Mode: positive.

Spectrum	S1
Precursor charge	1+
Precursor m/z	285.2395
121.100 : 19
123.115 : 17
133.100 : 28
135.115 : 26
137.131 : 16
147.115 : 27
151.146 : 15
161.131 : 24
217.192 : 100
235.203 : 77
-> Ion formula C17H33O3+; adduct and structure open. Class: Fatty Acyls. (p = 1.00). Observed at 10.7 min.

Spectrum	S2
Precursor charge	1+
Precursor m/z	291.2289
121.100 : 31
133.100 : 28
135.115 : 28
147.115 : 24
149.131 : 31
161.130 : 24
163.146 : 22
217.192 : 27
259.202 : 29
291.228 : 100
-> Ion formula C19H31O2+; adduct and structure open. (p = 1.00). Observed at 10.7 min.

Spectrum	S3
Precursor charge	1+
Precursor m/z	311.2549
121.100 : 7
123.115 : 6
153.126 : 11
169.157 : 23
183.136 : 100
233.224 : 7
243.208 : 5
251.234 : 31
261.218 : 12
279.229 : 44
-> Peaks explained: 279.229 C18H31O2+, 251.234 C17H31O+, 183.136 C11H19O2+, 169.157 C11H21O+. Ion formula probably C19H35O3+. (p = 0.79). Observed at 10.7 min.

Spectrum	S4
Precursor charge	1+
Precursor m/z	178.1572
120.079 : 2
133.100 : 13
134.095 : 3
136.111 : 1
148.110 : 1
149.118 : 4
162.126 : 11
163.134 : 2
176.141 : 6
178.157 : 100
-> Peaks explained: 162.126 C11H16N+, 148.110 C10H14N+, 136.111 C9H14N+, 134.095 C9H12N+, 133.100 C10H13+, 120.079 C8H10N+. Likely formula C12H19N ([M+H]+, ion C12H20N+). Class: Benzene and substituted derivatives. (p = 0.97). Observed at 10.7 min.
Chance of each structure for C12H19N [M+H]+: 2,6-Diisopropylaniline, CC(C)c1cccc(C(C)C)c1N, p=0.30; none of these, p=0.70

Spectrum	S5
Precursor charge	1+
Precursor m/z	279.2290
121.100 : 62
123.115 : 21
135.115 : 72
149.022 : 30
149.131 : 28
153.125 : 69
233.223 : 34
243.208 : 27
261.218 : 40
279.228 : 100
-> Ion formula C18H31O2+; adduct and structure open. Possibly formed in the source. (p = 1.00) May be an in-source fragment of S3. Observed at 10.8 min.

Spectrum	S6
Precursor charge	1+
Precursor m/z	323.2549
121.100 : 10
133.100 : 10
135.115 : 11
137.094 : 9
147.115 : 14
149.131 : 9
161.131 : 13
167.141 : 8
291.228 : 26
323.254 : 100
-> Ion formula C20H35O3+; adduct and structure open. (p = 0.99). Observed at 10.8 min.

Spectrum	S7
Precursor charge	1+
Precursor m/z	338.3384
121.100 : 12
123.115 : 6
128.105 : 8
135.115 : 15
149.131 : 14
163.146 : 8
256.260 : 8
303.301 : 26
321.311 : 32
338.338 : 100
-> Fragments: 321.311 C22H41O+, 303.301 C22H39+. C22H43NO, [M+H]+: FA 22:1 amide or an isomer (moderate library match). Belongs to fatty acid amide. Observed at 10.8 min.

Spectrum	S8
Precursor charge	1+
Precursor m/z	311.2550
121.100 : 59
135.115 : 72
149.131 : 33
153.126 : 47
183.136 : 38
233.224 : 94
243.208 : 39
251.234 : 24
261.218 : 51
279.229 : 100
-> Lipid FA 18:2;O methyl ester (C19H34O3, [M+H]+); chains and positions are not fixed. (p = 0.91). Observed at 10.8 min.

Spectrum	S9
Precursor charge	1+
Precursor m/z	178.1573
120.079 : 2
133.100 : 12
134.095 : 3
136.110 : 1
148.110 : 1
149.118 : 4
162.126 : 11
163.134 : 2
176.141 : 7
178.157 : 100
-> Likely formula C12H19N ([M+H]+, ion C12H20N+). Class: Benzene and substituted derivatives. (p = 0.97). Observed at 10.8 min.
Chance of each structure for C12H19N [M+H]+: 2,6-Diisopropylaniline, CC(C)c1cccc(C(C)C)c1N, p=0.30; none of these, p=0.70

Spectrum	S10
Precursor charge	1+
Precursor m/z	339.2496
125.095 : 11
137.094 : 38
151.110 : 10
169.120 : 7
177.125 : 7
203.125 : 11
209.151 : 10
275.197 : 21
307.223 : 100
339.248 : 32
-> Ion formula C20H35O4+; adduct and structure open. (p = 1.00). Observed at 10.9 min.

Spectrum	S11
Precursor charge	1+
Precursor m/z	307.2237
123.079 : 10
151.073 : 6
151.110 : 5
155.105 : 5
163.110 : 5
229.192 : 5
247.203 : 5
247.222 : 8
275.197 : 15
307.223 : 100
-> Ion formula C19H31O3+; adduct and structure open. Possibly formed in the source. (p = 1.00) May be an in-source fragment of S10. Observed at 10.9 min.

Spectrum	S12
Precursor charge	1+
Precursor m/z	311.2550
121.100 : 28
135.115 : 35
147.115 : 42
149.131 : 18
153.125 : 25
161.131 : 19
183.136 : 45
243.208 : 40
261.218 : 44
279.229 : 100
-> Lipid FA 18:2;O methyl ester (C19H34O3, [M+H]+); chains and positions are not fixed. (p = 0.91). Observed at 10.9 min.

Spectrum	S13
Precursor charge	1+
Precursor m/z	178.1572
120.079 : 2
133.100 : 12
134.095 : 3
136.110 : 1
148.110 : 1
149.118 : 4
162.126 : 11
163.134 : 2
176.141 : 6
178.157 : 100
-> Likely formula C12H19N ([M+H]+, ion C12H20N+). Class: Benzene and substituted derivatives. (p = 0.97). Observed at 10.9 min.
Chance of each structure for C12H19N [M+H]+: 2,6-Diisopropylaniline, CC(C)c1cccc(C(C)C)c1N, p=0.30; none of these, p=0.70

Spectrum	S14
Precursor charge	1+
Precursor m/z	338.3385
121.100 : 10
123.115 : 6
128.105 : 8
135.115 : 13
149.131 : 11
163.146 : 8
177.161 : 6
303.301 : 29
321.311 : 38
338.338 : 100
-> Losses: H3N (ammonia) to 321.311. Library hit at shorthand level: FA 22:1 amide | C22H43NO | [M+H]+. The chain is known only by its carbons and double bonds. Belongs to fatty acid amide. Observed at 11.0 min.

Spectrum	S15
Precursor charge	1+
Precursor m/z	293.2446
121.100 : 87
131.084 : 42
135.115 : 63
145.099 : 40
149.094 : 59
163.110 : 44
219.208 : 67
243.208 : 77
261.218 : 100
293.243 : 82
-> Peaks explained: 261.218 C18H29O+, 243.208 C18H27+, 219.208 C16H27+, 121.100 C9H13+. Ion formula C19H33O2+; adduct and structure open. Class: Fatty Acyls. (p = 1.00). Observed at 11.0 min.

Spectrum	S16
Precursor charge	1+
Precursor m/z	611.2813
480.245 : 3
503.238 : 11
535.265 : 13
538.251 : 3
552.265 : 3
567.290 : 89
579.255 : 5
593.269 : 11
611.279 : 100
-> Fragment formulas: 593.269 C35H37N4O5+, 567.290 C34H39N4O4+, 535.265 C33H35N4O3+. Likely formula C35H38N4O6 ([M+H]+, ion C35H39N4O6+). Class: Tetrapyrroles and derivatives. (p = 0.98). Observed at 11.0 min.
Chance of each structure for C35H38N4O6 [M+H]+: CCC1c2cc3[nH]c4c(c3C)C(=O)C(C(=O)O)c4c3nc(cc4[nH]c(cc(n2)C1C)c(C(C)=O)c4C)C(C)C3CCC(=O)OC, p=0.19; CCC1c2cc3[nH]c4c(c3C)C(=O)C(C(=O)OC)c4c3nc(cc4[nH]c(cc(n2)C1C)c(C(C)=O)c4C)C(C)C3CCC(=O)O, p=0.04; none of these, p=0.77

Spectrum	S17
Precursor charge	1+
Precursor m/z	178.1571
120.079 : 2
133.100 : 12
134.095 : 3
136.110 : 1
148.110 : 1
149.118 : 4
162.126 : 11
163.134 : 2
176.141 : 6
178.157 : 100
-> Fragments: 162.126 C11H16N+, 134.095 C9H12N+, 133.100 C10H13+. Likely formula C12H19N ([M+H]+, ion C12H20N+). Class: Benzene and substituted derivatives. (p = 0.97). Observed at 11.0 min.
Chance of each structure for C12H19N [M+H]+: 2,6-Diisopropylaniline, CC(C)c1cccc(C(C)C)c1N, p=0.30; none of these, p=0.70

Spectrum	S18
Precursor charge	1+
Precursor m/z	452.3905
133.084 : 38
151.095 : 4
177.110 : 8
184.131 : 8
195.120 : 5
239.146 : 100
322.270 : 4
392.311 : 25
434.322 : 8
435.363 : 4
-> Likely formula C24H50O6 ([M+NH4]+, ion C24H54NO6+). Class: Organooxygen compounds. (p = 0.92). Observed at 11.0 min.
Chance of each structure for C24H50O6 [M+NH4]+: CCCCCCCCCCCCCCOCCOCCOCCOCCOCCO, p=0.43; CCCCCCCCCCCCC(C)OCCOCCOCCOCCOCCO (in silico), p=0.05; none of these, p=0.52

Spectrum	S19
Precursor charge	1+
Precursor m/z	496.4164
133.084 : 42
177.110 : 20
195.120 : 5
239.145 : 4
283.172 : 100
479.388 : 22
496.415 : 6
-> Likely formula C26H54O7 ([M+NH4]+, ion C26H58NO7+). Class: Organooxygen compounds. (p = 0.98). Observed at 11.1 min.
Chance of each structure for C26H54O7 [M+NH4]+: 3,6,9,12,15,18-Hexaoxadotriacontan-1-ol, CCCCCCCCCCCCCCOCCOCCOCCOCCOCCOCCO, p=0.30; CCCCCCCCCCCCC(C)OCCOCCOCCOCCOCCOCCO (in silico), p=0.07; none of these, p=0.63

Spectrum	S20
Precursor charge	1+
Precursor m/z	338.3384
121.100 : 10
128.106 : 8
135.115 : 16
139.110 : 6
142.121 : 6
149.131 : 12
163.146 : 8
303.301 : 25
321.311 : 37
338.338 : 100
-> Fragments: 321.311 C22H41O+, 303.301 C22H39+, 135.115 C10H15+. FA 22:1 amide, C22H43NO, [M+H]+ (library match). The chain is known only by its carbons and double bonds. Belongs to fatty acid amide. Observed at 11.1 min.

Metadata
Listed for the study as a whole: Synechococcus, environmental samples
Acquired on: Orbitrap Fusion
Preparation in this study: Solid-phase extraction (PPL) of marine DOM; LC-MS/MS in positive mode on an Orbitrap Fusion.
This injection: method: positive mode MS2, Orbitrap Fusion; material: algal extract diluted in marine DOM
Dataset: DOM Interlab-LCMS 2021 - lab20
Tags: DOM, Inter-Lab study
